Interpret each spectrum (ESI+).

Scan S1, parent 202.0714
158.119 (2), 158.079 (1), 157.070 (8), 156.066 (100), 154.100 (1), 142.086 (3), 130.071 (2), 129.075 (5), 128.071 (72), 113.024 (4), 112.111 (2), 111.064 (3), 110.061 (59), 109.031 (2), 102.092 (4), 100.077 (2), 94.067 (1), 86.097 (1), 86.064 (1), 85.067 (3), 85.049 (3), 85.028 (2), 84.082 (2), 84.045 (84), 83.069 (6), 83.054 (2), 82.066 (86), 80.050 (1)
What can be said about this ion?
Best ion formula, uncertain: C8H12NO5+. Class: Carboxylic acids and derivatives. Confidence 0.89. tR 0.4 min.
Annotated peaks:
- 82.066 C5H8N+
- 84.045 C4H6NO+
- 110.061 C6H8NO+ (loss of C2H4O4)
- 128.071 C6H10NO2+ (loss of C2H2O3)
- 156.066 C7H10NO3+ (loss of CH2O2)
Ranked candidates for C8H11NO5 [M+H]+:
- 0.16 1-(1-carboxyethyl)-5-oxopyrrolidine-2-carboxylic acid, CC(C(=O)O)N1C(=O)CCC1C(=O)O
- 0.08 1-(1-carboxyethyl)-5-oxopyrrolidine-3-carboxylic acid, CC(C(=O)O)N1CC(C(=O)O)CC1=O
- 0.76 other

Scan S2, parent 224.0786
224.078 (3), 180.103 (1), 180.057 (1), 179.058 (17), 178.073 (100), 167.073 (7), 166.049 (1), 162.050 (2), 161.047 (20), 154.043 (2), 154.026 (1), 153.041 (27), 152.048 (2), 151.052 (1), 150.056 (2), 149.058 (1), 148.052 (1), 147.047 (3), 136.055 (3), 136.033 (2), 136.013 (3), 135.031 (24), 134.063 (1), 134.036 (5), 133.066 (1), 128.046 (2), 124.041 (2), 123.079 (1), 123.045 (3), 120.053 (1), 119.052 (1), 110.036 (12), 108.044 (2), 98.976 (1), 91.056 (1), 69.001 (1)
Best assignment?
Likely formula C8H9N5O3 ([M+H]+, ion C8H10N5O3+). Class: Carboxylic acids and derivatives. Confidence 0.99. tR 0.5 min.
Annotated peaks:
- 110.036 C4H4N3O+
- 134.036 C6H4N3O+ (loss of C2H6N2O2)
- 135.031 C5H3N4O+ (loss of C3H7NO2)
- 153.041 C5H5N4O2+ (loss of C3H5NO)
- 161.047 C7H5N4O+ (loss of CH5NO2)
- 178.073 C7H8N5O+ (loss of CH2O2)
- 179.058 C7H7N4O2+ (loss of CH3NO)
- 224.078 precursor
Ranked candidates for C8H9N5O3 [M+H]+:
- 0.47 2-[(6-oxo-1,7-dihydropurin-2-yl)amino]propanoic acid, CC(Nc1nc2nc[nH]c2c(=O)[nH]1)C(=O)O
- 0.08 N2-Carboxyethyl-guanine, O=C(O)CCNc1nc2nc[nH]c2c(=O)[nH]1
- 0.45 other

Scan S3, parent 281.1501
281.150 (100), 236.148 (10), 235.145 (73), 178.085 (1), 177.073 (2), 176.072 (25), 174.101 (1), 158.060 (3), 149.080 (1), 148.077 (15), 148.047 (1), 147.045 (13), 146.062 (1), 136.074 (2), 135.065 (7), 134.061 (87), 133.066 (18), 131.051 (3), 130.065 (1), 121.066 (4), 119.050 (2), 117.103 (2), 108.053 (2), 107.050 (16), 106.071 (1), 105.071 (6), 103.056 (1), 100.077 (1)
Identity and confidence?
Best ion formula, uncertain: C14H21N2O4+. Confidence 0.90. tR 0.7 min.
Annotated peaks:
- 105.071 C8H9+
- 107.050 C7H7O+
- 121.066 C8H9O+
- 133.066 C9H9O+
- 134.061 C8H8NO+
- 147.045 C9H7O2+
- 148.077 C9H10NO+
- 176.072 C10H10NO2+
- 235.145 C13H19N2O2+ (loss of CH2O2)
- 281.150 precursor
Ranked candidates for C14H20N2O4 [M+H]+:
- 0.17 CCC(C)C(N=Cc1c(CO)cnc(C)c1O)C(=O)O
- 0.03 Val-Tyr, CC(C)C(N)C(=O)NC(Cc1ccc(O)cc1)C(=O)O
- 0.80 other

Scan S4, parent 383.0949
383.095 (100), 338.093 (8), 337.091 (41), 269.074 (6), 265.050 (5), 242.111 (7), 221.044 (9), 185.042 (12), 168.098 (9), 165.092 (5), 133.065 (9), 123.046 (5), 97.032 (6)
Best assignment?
Composition C15H20NaO10+; not identified further. This ion alone may not settle the call. Confidence 0.96. tR 0.7 min.
Annotated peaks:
- 123.046 C7H7O2+
- 165.092 C10H13O2+
- 221.044 C9H10NaO5+
- 337.091 C14H18NaO8+ (loss of CH2O2)
- 383.095 precursor

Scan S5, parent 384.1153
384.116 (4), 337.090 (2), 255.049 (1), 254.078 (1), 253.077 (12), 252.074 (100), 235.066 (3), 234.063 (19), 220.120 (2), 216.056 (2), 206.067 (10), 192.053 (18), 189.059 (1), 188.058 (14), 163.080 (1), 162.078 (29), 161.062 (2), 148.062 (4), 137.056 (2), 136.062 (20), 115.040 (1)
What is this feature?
[M+H]+ of S-N6-succinyladenosine (C14H17N5O8); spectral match. C(CC(=O)O)(Nc1ncnc2c1ncn2C1OC(CO)C(O)C1O)C(=O)O Stereochemistry is not determined. tR 0.9 min.
Annotated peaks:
- 115.040 C5H7O3+
- 188.058 C8H6N5O+
- 192.053 C7H6N5O2+
- 206.067 C7H12NO6+
- 384.116 precursor

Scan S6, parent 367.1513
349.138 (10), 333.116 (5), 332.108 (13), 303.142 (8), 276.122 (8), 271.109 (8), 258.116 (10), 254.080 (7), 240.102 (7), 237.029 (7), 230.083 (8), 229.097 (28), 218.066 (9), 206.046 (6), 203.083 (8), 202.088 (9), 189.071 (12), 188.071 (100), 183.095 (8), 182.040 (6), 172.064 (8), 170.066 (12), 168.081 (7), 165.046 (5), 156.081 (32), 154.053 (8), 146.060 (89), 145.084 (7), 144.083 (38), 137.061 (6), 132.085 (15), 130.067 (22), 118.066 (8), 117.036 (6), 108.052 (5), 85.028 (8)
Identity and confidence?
Level 3: C17H22N2O7 | [M+H]+ | 1-beta-D-Glucopyranosyl-L-tryptophan or isomer | NC(Cc1cn(C2OC(CO)C(O)C(O)C2O)c2ccccc12)C(=O)O. (Nucleosides, nucleotides, and analogues > Nucleoside and nucleotide analogues). tR 1.0 min.
Annotated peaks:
- 85.028 C4H5O2+
- 118.066 C8H8N+
- 130.067 C9H8N+
- 144.083 C10H10N+
- 146.060 C9H8NO+
- 156.081 C11H10N+
- 168.081 C12H10N+
- 188.071 C11H10NO2+
- 229.097 C10H15NO5+•
- 230.083 C13H12NO3+

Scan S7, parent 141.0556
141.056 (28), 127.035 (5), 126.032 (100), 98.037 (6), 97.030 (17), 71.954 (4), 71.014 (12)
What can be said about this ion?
Likely formula C7H8O3 ([M+H]+, ion C7H9O3+). Class: Pyrans. Confidence 0.99. tR 1.2 min.
Annotated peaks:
- 71.014 C3H3O2+ (loss of C4H6O)
- 97.030 C5H5O2+ (loss of C2H4O)
- 126.032 C6H6O3+•
- 141.056 precursor
Ranked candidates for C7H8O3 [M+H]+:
- 0.47 Ethyl maltol, CCc1occc(=O)c1O
- 0.14 3-Methoxy-2-methyl-4H-pyran-4-one, COc1c(C)occc1=O
- 0.10 3-ethyl-5-hydroxypyran-4-one, CCc1cocc(O)c1=O
- 0.29 other

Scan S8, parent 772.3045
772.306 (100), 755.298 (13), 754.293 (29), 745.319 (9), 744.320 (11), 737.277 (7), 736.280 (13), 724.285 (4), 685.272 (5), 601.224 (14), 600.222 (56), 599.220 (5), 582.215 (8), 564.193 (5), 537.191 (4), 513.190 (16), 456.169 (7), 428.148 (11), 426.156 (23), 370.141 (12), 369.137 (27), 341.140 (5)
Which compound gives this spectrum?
Unknown. tR 2.3 min.

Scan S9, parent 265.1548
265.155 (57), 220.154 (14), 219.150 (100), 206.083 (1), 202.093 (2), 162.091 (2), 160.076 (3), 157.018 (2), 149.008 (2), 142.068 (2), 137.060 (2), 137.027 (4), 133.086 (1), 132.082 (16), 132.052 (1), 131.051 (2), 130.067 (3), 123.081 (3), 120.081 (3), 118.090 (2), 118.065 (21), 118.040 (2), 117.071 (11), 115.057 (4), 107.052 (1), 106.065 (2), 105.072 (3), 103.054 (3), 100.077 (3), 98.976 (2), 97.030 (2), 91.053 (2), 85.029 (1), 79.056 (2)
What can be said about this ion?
Likely formula C14H20N2O3 ([M+H]+, ion C14H21N2O3+). Confidence 0.85. tR 2.3 min.
Annotated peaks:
- 117.071 C9H9+
- 118.065 C8H8N+
- 132.082 C9H10N+
- 219.150 C13H19N2O+ (loss of CH2O2)
- 265.155 precursor

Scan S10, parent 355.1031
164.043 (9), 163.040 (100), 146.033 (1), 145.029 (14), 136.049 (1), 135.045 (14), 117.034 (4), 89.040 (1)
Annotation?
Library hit: Chlorogenic Acid; C16H18O9; [M+H]+; O=C(C=Cc1ccc(O)c(O)c1)OC1CC(O)(C(=O)O)CC(O)C1O. Ambiguous: Cryptochlorogenic acid (O=C(C=Cc1ccc(O)c(O)c1)OC1C(O)CC(O)(C(=O)O)CC1O) fits too. tR 2.5 min.
Annotated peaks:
- 117.034 C8H5O+
- 135.045 C8H7O2+
- 145.029 C9H5O2+
- 163.040 C9H7O3+

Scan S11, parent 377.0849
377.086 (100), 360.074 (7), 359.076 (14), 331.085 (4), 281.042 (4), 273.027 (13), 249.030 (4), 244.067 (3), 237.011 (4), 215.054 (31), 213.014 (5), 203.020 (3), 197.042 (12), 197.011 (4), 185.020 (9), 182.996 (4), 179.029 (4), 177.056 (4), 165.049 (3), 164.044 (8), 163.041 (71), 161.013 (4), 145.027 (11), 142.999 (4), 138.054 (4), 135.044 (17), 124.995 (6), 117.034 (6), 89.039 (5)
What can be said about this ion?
Level 3: C16H18O9 | [M+Na]+ | Chlorogenic Acid or isomer | O=C(C=Cc1ccc(O)c(O)c1)OC1CC(O)(C(=O)O)CC(O)C1O. Class: Organic oxygen compounds > Organooxygen compounds. tR 2.5 min.
Annotated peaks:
- 117.034 C8H5O+
- 135.044 C8H7O2+
- 145.027 C7H6NaO2+
- 163.041 C9H7O3+
- 215.054 C7H12NaO6+
- 377.086 precursor

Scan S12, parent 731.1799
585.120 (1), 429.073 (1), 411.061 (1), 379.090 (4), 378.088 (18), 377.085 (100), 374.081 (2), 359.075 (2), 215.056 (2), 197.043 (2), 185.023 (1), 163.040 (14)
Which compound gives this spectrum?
Composition C32H36NaO18+; not identified further. Class: Organooxygen compounds. Confidence 1.00. tR 2.5 min.
Annotated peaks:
- 163.040 C9H7O3+

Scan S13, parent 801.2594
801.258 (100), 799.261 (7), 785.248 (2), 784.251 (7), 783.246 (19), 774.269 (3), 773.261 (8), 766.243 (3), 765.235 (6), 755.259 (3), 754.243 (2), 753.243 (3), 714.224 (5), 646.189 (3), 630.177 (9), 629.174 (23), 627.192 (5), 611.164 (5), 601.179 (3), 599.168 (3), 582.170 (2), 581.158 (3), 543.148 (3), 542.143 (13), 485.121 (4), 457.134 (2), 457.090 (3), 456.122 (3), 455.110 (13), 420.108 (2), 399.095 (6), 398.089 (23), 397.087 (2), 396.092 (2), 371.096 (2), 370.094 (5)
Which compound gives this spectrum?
No annotation. tR 2.6 min.

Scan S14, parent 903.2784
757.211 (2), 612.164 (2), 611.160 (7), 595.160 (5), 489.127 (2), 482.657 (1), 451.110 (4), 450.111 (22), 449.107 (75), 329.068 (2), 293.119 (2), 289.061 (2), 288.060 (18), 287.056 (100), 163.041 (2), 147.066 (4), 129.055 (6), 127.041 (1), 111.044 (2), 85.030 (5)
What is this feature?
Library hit: CC1OC(OCC2OC(Oc3c(-c4ccc(O)cc4)oc4cc(OC5OC(CO)C(O)C(O)C5OC5OC(C)C(O)C(O)C5O)cc(O)c4c3=O)C(O)C(O)C2O)C(O)C(O)C1O; C39H50O24; [M+H]+. No standard was run, so an isomer is possible. tR 2.7 min.
Annotated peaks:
- 85.030 C4H5O2+
- 129.055 C6H9O3+
- 147.066 C6H11O4+
- 287.056 C15H11O6+

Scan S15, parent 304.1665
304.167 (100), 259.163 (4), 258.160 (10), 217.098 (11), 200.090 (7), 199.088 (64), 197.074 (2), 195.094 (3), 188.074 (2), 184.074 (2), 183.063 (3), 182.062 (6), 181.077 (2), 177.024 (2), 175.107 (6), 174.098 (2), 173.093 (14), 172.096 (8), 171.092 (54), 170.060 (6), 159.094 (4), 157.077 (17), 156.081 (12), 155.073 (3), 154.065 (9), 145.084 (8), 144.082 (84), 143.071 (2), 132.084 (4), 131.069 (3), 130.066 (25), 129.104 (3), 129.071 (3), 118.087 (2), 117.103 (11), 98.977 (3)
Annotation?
Composition C16H22N3O3+; not identified further. Confidence 0.99. tR 2.8 min.
Annotated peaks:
- 117.103 C5H13N2O+
- 130.066 C9H8N+
- 144.082 C10H10N+
- 156.081 C11H10N+
- 157.077 C10H9N2+
- 170.060 C11H8NO+
- 171.092 C11H11N2+
- 173.093 C7H13N2O3+
- 199.088 C12H11N2O+
- 217.098 C12H13N2O2+ (loss of C4H9NO)
- 304.167 precursor

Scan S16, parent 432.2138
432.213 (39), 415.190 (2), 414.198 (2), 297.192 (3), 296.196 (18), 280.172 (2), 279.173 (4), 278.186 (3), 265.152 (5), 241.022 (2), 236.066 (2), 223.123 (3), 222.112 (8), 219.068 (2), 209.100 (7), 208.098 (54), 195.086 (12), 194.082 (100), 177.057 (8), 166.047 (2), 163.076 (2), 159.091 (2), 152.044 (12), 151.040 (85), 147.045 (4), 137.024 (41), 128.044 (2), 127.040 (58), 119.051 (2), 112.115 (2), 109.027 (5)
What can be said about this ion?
Composition C22H30N3O6+; not identified further. Class: Benzene and substituted derivatives. Confidence 0.99. tR 2.8 min.
Annotated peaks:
- 127.040 C6H7O3+
- 137.024 C7H5O3+
- 147.045 C9H7O2+
- 151.040 C8H7O3+
- 177.057 C10H9O3+
- 194.082 C10H12NO3+
- 208.098 C11H14NO3+
- 279.173 C15H23N2O3+
- 432.213 precursor

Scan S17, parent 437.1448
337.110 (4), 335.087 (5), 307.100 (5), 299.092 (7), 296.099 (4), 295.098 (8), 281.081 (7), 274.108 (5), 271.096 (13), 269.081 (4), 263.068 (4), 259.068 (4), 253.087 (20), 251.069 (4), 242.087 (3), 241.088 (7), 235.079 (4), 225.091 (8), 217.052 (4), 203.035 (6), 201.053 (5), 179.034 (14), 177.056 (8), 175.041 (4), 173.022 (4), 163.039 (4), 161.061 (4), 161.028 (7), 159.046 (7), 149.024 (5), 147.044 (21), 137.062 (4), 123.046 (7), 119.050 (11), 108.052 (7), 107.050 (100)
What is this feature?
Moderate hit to Coatlin A, O=C(c1ccc(O)c(C2OC(CO)C(O)C(O)C2O)c1O)C(O)Cc1ccc(O)cc1; C21H24O10 as [M+H]+. The formula is firmer than the structure. The spectrum does not separate it from O=C(Cc1ccc(O)cc1)C(O)c1ccc(O)c(C2OC(CO)C(O)C(O)C2O)c1O. Belongs to Phenylpropanoids and polyketides > Linear 1,3-diarylpropanoids. tR 2.9 min.
Annotated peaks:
- 107.050 C7H7O+
- 119.050 C8H7O+
- 123.046 C7H7O2+
- 149.024 C8H5O3+
- 159.046 C10H7O2+
- 175.041 C10H7O3+
- 177.056 C10H9O3+
- 179.034 C9H7O4+
- 203.035 C11H7O4+
- 217.052 C12H9O4+
- 241.088 C15H13O3+
- 253.087 C16H13O3+
- 295.098 C18H15O4+
- 299.092 C17H15O5+
- 307.100 C19H15O4+
- 337.110 C20H17O5+

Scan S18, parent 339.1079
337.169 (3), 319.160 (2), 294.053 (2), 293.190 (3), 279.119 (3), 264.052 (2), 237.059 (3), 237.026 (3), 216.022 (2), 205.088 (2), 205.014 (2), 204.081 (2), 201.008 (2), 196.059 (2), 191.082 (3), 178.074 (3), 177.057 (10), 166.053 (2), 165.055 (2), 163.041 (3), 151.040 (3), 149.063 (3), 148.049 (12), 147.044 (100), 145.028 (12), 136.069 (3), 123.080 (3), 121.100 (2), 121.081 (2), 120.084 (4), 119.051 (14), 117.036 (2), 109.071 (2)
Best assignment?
Likely formula C16H18O8 ([M+H]+, ion C16H19O8+). Class: Cinnamic acids and derivatives. Confidence 0.90. tR 2.9 min.
Annotated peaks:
- 145.028 C9H5O2+
- 147.044 C9H7O2+

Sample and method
Organism: Ceratotherium simum simum
Mass spectrometer: maXis
Study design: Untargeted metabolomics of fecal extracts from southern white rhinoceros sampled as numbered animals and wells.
Run details: method: C18 RP-UHPLC, positive mode, Bruker maXis Impact; material: feces; extract: methanol
Data set: SD Zoo - TheWilds - Maxis
Repository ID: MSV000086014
